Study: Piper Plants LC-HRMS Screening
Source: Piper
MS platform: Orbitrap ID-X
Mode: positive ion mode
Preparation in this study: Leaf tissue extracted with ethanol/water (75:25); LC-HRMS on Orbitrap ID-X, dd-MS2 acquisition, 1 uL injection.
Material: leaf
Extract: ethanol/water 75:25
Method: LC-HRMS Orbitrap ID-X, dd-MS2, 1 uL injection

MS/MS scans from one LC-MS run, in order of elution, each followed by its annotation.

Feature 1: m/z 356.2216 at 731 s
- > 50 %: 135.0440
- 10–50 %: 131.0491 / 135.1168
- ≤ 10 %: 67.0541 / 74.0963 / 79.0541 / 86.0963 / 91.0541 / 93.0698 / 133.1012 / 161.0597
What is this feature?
Ion formula C22H30NO3+; adduct and structure open. Likely class: Benzodioxoles.
Peaks:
  161.0597 C10H9O2+
  135.1168 C10H15+
  135.0440 C8H7O2+
  133.1012 C10H13+
  131.0491 C9H7O+
  93.0698 C7H9+
  91.0541 C7H7+
  86.0963 C5H12N+
  79.0541 C6H7+
  74.0963 C4H12N+
  67.0541 C5H7+

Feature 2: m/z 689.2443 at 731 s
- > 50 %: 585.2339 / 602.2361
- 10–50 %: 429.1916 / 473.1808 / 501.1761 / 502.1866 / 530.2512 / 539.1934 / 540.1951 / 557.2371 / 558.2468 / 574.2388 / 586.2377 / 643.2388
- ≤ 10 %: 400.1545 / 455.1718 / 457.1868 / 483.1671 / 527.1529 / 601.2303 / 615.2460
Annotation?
No confident match or formula.

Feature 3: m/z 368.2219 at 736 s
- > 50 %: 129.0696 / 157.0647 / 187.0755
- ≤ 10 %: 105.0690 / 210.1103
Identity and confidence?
Ion formula C23H30NO3+; adduct and structure open. Likely class: Benzodioxoles.
Peaks:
  187.0755 C12H11O2+
  157.0647 C11H9O+
  129.0696 C10H9+
  105.0690 C8H9+

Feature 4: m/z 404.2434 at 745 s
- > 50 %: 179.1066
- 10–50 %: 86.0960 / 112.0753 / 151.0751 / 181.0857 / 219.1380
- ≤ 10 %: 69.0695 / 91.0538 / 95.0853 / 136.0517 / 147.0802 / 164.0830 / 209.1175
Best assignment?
Ion formula C23H34NO5+; adduct and structure open.
Peaks:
  219.1380 C14H19O2+
  209.1175 C12H17O3+
  181.0857 C10H13O3+
  179.1066 C11H15O2+
  151.0751 C9H11O2+
  147.0802 C10H11O+
  95.0853 C7H11+
  91.0538 C7H7+
  69.0695 C5H9+

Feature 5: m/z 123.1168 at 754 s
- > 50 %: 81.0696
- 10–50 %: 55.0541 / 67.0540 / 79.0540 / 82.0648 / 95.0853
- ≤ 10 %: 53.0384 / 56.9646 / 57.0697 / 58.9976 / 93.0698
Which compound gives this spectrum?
Ion formula C9H15+; adduct and structure open.
Peaks:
  95.0853 C7H11+ loss of C2H4
  93.0698 C7H9+ loss of C2H6
  81.0696 C6H9+ loss of C3H6
  79.0540 C6H7+ loss of C3H8
  67.0540 C5H7+ loss of C4H8
  57.0697 C4H9+ loss of C5H6
  55.0541 C4H7+ loss of C5H8
  53.0384 C4H5+ loss of C5H10

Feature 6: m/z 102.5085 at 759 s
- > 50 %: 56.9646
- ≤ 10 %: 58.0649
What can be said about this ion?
No confident match or formula.

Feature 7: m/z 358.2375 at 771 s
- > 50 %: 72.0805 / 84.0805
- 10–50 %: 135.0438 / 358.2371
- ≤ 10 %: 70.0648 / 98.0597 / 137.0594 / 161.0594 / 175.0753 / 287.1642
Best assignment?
Ion formula C22H32NO3+; adduct and structure open. Likely class: Benzodioxoles.
Peaks:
  358.2371 C22H32NO3+ (precursor)
  287.1642 C18H23O3+ loss of C4H9N
  175.0753 C11H11O2+
  161.0594 C10H9O2+
  137.0594 C8H9O2+
  135.0438 C8H7O2+
  98.0597 C5H8NO+
  84.0805 C5H10N+
  72.0805 C4H10N+
  70.0648 C4H8N+

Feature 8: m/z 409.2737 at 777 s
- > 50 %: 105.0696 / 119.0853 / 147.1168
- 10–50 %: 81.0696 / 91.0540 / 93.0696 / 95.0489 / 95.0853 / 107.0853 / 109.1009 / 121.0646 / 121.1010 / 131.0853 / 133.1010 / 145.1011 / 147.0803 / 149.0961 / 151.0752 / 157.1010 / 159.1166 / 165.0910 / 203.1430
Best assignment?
Ion formula C27H37O3+; adduct and structure open. Likely class: Prenol lipids.
Peaks:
  203.1430 C14H19O+
  165.0910 C10H13O2+
  159.1166 C12H15+
  157.1010 C12H13+
  151.0752 C9H11O2+
  149.0961 C10H13O+
  147.1168 C11H15+
  147.0803 C10H11O+
  145.1011 C11H13+
  133.1010 C10H13+
  131.0853 C10H11+
  121.1010 C9H13+
  121.0646 C8H9O+
  119.0853 C9H11+
  109.1009 C8H13+
  107.0853 C8H11+
  105.0696 C8H9+
  95.0853 C7H11+
  95.0489 C6H7O+
  93.0696 C7H9+
  91.0540 C7H7+
  81.0696 C6H9+

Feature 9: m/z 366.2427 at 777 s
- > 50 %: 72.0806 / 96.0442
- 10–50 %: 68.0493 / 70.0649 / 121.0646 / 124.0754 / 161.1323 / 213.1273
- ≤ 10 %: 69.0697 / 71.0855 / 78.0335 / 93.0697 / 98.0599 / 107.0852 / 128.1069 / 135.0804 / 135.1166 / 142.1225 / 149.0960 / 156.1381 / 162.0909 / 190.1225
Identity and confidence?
Tentative composition C24H32NO2+.
Ranked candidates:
  Denaverine, CCC(CC)COC(C(=O)OCCN(C)C)(c1ccccc1)c1ccccc1 as [M+H-H2O]+ (0.30)
  COc1ccccc1C(CCN=Cc1ccccc1)C1CCOC(C)(C)C1 as [M+H]+ (0.06)
  none of these (0.64)
Peaks:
  213.1273 C15H17O+
  190.1225 C12H16NO+
  162.0909 C10H12NO+
  161.1323 C12H17+
  156.1381 C9H18NO+
  149.0960 C10H13O+
  142.1225 C8H16NO+
  135.1166 C10H15+
  135.0804 C9H11O+
  128.1069 C7H14NO+
  124.0754 C7H10NO+
  121.0646 C8H9O+
  107.0852 C8H11+
  98.0599 C5H8NO+
  96.0442 C5H6NO+
  93.0697 C7H9+
  78.0335 C5H4N+
  72.0806 C4H10N+
  71.0855 C5H11+
  70.0649 C4H8N+
  69.0697 C5H9+
  68.0493 C4H6N+

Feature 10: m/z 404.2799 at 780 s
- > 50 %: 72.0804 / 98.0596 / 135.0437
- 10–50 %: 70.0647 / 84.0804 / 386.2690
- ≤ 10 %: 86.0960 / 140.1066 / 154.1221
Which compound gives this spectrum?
Likely formula C24H37NO4 ([M+H]+, ion C24H38NO4+). Likely class: Benzodioxoles.
Peaks:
  386.2690 C24H36NO3+ loss of H2O
  154.1221 C9H16NO+
  140.1066 C8H14NO+
  135.0437 C8H7O2+
  98.0596 C5H8NO+
  86.0960 C5H12N+
  84.0804 C5H10N+
  72.0804 C4H10N+
  70.0647 C4H8N+

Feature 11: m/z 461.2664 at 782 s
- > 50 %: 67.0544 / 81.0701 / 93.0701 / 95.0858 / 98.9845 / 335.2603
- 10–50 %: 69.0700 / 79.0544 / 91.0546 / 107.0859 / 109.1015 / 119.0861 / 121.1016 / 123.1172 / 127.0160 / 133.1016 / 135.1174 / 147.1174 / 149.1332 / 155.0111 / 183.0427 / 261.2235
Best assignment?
Likely formula C23H41O7P ([M+H]+, ion C23H42O7P+). Likely class: Glycerophospholipids.
Ranked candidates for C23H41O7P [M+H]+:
  CCC=CCC=CCC=CCCCCCCCC(=O)OCC(O)COP(=O)(O)OCC (0.43)
  CCC=CCC=CCC=CCCCCCCCC(=O)OC(CO)COP(=O)(O)OCC (in silico) (0.04)
  none of these (0.53)
Peaks:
  155.0111 C3H8O5P+
  147.1174 C11H15+
  135.1174 C10H15+
  133.1016 C10H13+
  127.0160 C2H8O4P+
  123.1172 C9H15+
  121.1016 C9H13+
  119.0861 C9H11+
  109.1015 C8H13+
  107.0859 C8H11+
  98.9845 H4O4P+
  95.0858 C7H11+
  93.0701 C7H9+
  91.0546 C7H7+
  81.0701 C6H9+
  79.0544 C6H7+
  69.0700 C5H9+
  67.0544 C5H7+

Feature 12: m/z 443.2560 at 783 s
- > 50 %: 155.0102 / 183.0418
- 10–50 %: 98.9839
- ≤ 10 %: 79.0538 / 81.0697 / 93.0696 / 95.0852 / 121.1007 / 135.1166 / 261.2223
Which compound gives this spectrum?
Ion formula C23H40O6P+; adduct and structure open. This ion alone may not settle the call.
Peaks:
  183.0418 C5H12O5P+
  155.0102 C3H8O5P+
  135.1166 C10H15+
  121.1007 C9H13+
  98.9839 H4O4P+
  95.0852 C7H11+
  93.0696 C7H9+
  81.0697 C6H9+
  79.0538 C6H7+

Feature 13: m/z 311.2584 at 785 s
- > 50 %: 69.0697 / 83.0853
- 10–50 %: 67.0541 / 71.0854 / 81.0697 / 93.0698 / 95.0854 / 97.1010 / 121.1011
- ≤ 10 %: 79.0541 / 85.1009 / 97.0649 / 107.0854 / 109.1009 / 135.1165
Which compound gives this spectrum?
Ion formula C19H35O3+; adduct and structure open. Likely class: Glycerolipids.
Peaks:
  135.1165 C10H15+
  121.1011 C9H13+
  109.1009 C8H13+
  107.0854 C8H11+
  97.1010 C7H13+
  97.0649 C6H9O+
  95.0854 C7H11+
  93.0698 C7H9+
  85.1009 C6H13+
  83.0853 C6H11+
  81.0697 C6H9+
  79.0541 C6H7+
  71.0854 C5H11+
  69.0697 C5H9+
  67.0541 C5H7+

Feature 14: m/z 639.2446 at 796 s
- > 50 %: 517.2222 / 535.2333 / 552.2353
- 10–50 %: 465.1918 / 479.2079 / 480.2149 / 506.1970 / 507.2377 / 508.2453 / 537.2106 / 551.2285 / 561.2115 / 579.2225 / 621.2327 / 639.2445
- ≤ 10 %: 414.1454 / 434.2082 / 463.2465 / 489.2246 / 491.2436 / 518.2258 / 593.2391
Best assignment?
Likely formula C35H34N4O8 ([M+H]+, ion C35H35N4O8+). Likely class: Tetrapyrroles and derivatives.
Peaks:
  639.2445 C35H35N4O8+ (precursor)
  621.2327 C35H33N4O7+ loss of H2O
  593.2391 C34H33N4O6+ loss of CH2O2
  579.2225 C33H31N4O6+ loss of C2H4O2
  561.2115 C33H29N4O5+ loss of C2H6O3
  551.2285 C32H31N4O5+ loss of C3H4O3
  537.2106 C31H29N4O5+
  508.2453 C31H32N4O3+•
  506.1970 C32H28NO5+
  479.2079 C29H27N4O3+
  465.1918 C28H25N4O3+

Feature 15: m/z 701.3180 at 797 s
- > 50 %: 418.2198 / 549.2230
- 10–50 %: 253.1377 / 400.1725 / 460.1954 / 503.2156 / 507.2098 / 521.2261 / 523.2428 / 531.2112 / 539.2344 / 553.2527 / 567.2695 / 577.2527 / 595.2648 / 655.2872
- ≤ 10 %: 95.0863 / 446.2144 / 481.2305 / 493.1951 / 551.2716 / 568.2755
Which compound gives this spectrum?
No annotation.

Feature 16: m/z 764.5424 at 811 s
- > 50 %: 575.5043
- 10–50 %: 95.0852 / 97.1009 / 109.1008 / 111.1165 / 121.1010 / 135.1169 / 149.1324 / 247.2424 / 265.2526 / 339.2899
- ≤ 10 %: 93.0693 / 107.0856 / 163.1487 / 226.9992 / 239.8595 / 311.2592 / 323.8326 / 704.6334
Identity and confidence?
phosphatidylglycerol (or its isomer BMP); PG 34:2; C40H75O10P; [M+NH4]+.
Peaks:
  575.5043 C37H67O4+
  339.2899 C21H39O3+
  265.2526 C18H33O+
  247.2424 C18H31+
  163.1487 C12H19+
  149.1324 C11H17+
  135.1169 C10H15+
  121.1010 C9H13+
  111.1165 C8H15+
  109.1008 C8H13+
  107.0856 C8H11+
  97.1009 C7H13+
  95.0852 C7H11+
  93.0693 C7H9+

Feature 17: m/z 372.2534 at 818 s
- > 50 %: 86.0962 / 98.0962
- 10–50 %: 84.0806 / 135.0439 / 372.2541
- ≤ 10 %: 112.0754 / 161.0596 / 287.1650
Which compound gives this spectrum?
Likely formula C23H33NO3 ([M+H]+, ion C23H34NO3+). Likely class: Benzodioxoles.
Ranked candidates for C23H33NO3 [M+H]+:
  11-(1,3-benzodioxol-5-yl)-1-piperidin-1-ylundec-10-en-1-one, O=C(CCCCCCCCC=Cc1ccc2c(c1)OCO2)N1CCCCC1 (in silico) (0.16)
  none of these (0.84)
Peaks:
  372.2541 C23H34NO3+ (precursor)
  161.0596 C10H9O2+
  135.0439 C8H7O2+
  112.0754 C6H10NO+
  98.0962 C6H12N+
  86.0962 C5H12N+
  84.0806 C5H10N+

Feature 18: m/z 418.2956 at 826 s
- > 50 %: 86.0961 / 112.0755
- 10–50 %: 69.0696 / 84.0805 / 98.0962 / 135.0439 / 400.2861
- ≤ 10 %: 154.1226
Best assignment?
Ion formula C25H40NO4+; adduct and structure open. Likely class: Benzodioxoles.
Peaks:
  154.1226 C9H16NO+
  135.0439 C8H7O2+
  112.0755 C6H10NO+
  98.0962 C6H12N+
  86.0961 C5H12N+
  84.0805 C5H10N+
  69.0696 C5H9+

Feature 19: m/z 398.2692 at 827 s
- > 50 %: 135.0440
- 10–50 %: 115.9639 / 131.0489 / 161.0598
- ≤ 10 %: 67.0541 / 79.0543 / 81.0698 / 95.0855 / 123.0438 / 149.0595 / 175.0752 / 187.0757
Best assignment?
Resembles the [M+H]+ spectrum of guineensine (CC(C)CNC(=O)C=CC=CCCCCCCC=Cc1ccc2c(c1)OCO2, m/z 384.2533); the precursor differs by +CH2. Formula C25H35NO3, [M+H]+. Probably one more CH2 (methylated form or homolog); the site is not known. The link is tentative.
Peaks:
  187.0757 C12H11O2+
  175.0752 C11H11O2+
  161.0598 C10H9O2+
  149.0595 C9H9O2+
  135.0440 C8H7O2+
  131.0489 C9H7O+
  123.0438 C7H7O2+
  95.0855 C7H11+
  81.0698 C6H9+
  67.0541 C5H7+

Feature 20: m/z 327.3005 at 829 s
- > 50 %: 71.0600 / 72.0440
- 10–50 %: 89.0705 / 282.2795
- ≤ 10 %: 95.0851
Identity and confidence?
Likely formula C19H38N2O2 ([M+H]+, ion C19H39N2O2+).
Ranked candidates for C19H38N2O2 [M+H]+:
  CCCCCCCCCCCCCCCC(=O)NCCNC=O (in silico) (0.07)
  N-(3-amino-3-oxopropyl)hexadecanamide, CCCCCCCCCCCCCCCC(=O)NCCC(N)=O (0.04)
  none of these (0.89)
Peaks:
  282.2795 C18H36NO+ loss of CH3NO
  95.0851 C7H11+
  89.0705 C3H9N2O+
  72.0440 C3H6NO+
  71.0600 C3H7N2+

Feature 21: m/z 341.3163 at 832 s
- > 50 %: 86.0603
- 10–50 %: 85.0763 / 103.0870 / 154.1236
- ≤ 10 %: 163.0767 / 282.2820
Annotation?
Likely formula C20H40N2O2 ([M+H]+, ion C20H41N2O2+).
Ranked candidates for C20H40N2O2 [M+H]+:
  CCCCCCCCCCCCCCCC(=O)NCCNC(C)=O (in silico) (0.09)
  CCCCCCCCCCCCCCCC(=O)NCCCC(N)=O (in silico) (0.04)
  none of these (0.87)
Peaks:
  103.0870 C4H11N2O+
  86.0603 C4H8NO+
  85.0763 C4H9N2+

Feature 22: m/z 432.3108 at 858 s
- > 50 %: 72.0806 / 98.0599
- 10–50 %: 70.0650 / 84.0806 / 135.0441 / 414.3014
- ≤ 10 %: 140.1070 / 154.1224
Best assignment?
Ion formula C26H42NO4+; adduct and structure open. Likely class: Benzodioxoles.
Peaks:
  154.1224 C9H16NO+
  140.1070 C8H14NO+
  135.0441 C8H7O2+
  98.0599 C5H8NO+
  84.0806 C5H10N+
  72.0806 C4H10N+
  70.0650 C4H8N+

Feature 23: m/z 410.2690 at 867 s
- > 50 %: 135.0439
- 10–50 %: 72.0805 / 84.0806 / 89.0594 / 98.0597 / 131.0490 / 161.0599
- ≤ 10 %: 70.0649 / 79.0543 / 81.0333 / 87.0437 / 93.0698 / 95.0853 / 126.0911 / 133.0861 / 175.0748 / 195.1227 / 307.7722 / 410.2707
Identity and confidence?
Likely formula C26H35NO3 ([M+H]+, ion C26H36NO3+). Likely class: Benzodioxoles.
Ranked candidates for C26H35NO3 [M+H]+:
  O=C(C=CC=CCCCCCCCCC=Cc1ccc2c(c1)OCO2)N1CCCC1 (in silico) (0.21)
  none of these (0.79)
Peaks:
  410.2707 C26H36NO3+ (precursor)
  175.0748 C11H11O2+
  161.0599 C10H9O2+
  135.0439 C8H7O2+
  131.0490 C9H7O+
  126.0911 C7H12NO+
  98.0597 C5H8NO+
  95.0853 C7H11+
  93.0698 C7H9+
  87.0437 C4H7O2+
  84.0806 C5H10N+
  81.0333 C5H5O+
  79.0543 C6H7+
  72.0805 C4H10N+
  70.0649 C4H8N+

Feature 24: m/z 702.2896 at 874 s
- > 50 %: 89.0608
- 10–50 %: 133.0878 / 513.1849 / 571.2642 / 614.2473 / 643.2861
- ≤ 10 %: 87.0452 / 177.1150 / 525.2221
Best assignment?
No annotation.

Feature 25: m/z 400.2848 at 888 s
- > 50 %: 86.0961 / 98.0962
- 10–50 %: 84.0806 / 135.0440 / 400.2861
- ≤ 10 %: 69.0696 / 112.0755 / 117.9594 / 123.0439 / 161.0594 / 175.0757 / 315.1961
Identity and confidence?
Likely formula C25H37NO3 ([M+H]+, ion C25H38NO3+). Likely class: Benzodioxoles.
Ranked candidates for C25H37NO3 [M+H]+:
  O=C(CCCCCCCCCCC=Cc1ccc2c(c1)OCO2)N1CCCCC1 (in silico) (0.18)
  none of these (0.82)
Peaks:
  400.2861 C25H38NO3+ (precursor)
  315.1961 C20H27O3+ loss of C5H11N
  175.0757 C11H11O2+
  161.0594 C10H9O2+
  135.0440 C8H7O2+
  123.0439 C7H7O2+
  112.0755 C6H10NO+
  98.0962 C6H12N+
  86.0961 C5H12N+
  84.0806 C5H10N+
  69.0696 C5H9+
